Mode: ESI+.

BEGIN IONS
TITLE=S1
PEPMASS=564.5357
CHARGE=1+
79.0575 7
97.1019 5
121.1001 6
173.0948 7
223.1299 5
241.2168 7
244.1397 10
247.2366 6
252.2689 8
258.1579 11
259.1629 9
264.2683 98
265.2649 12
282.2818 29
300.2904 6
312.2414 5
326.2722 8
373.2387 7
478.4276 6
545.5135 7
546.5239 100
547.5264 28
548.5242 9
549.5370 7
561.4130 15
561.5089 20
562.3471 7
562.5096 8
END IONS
Lipid: Cer 18:1;O2/18:1 (C36H69NO3, [M+H]+). RT = 834 s

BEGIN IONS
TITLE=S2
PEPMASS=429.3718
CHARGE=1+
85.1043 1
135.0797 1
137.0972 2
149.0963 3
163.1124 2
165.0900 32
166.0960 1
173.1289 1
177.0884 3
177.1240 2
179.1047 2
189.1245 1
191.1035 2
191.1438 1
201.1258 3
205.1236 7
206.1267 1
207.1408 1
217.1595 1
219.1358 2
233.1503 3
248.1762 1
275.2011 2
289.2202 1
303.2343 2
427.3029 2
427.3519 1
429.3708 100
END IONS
Ion formula C29H49O2+; adduct and structure open. RT = 763 s

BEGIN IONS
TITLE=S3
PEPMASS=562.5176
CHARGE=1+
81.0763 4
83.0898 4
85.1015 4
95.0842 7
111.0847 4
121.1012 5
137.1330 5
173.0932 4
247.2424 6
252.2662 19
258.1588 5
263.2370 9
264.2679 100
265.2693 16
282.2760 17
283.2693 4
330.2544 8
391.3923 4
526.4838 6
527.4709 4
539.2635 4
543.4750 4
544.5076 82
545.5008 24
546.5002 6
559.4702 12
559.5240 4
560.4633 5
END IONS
Cer 18:1;O2/18:2, C36H67NO3, [M+H]+; ceramide by its class-specific fragments. RT = 794 s

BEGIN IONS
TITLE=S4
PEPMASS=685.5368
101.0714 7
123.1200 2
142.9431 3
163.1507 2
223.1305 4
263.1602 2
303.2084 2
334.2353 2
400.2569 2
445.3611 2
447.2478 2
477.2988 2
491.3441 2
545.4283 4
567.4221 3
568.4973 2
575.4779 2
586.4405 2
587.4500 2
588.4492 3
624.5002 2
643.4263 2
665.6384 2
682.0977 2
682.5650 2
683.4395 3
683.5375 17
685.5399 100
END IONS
Unknown. RT = 823 s

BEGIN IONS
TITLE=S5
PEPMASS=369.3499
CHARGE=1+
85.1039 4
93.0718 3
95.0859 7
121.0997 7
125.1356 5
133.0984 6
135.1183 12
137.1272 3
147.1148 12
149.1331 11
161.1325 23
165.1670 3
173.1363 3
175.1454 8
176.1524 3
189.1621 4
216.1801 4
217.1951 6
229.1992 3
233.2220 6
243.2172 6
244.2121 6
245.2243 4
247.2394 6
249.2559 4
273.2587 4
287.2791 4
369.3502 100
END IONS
Ion formula C27H45+; adduct and structure open. RT = 794 s.
Candidates, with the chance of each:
  Cholesterol, CC(C)CCCC(C)C1CCC2C3CC=C4CC(O)CCC4(C)C3CCC12C as [M+H-H2O]+ (10%)
  C=CC(C(C)C)C(C)C1CCC2C3CC=C4CCCCC4(C)C3CCC12C as [M+H]+ (5%)
  none of these (85%)

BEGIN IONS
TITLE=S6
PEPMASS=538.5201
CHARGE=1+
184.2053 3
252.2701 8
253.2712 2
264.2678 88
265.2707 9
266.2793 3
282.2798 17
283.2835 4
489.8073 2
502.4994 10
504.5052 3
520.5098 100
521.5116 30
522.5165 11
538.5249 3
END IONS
Cer 18:1;O2/16:0, C34H67NO3, [M+H]+; ceramide by its class-specific fragments. RT = 826 s

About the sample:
Source: Mus musculus
MS platform: maXis
Study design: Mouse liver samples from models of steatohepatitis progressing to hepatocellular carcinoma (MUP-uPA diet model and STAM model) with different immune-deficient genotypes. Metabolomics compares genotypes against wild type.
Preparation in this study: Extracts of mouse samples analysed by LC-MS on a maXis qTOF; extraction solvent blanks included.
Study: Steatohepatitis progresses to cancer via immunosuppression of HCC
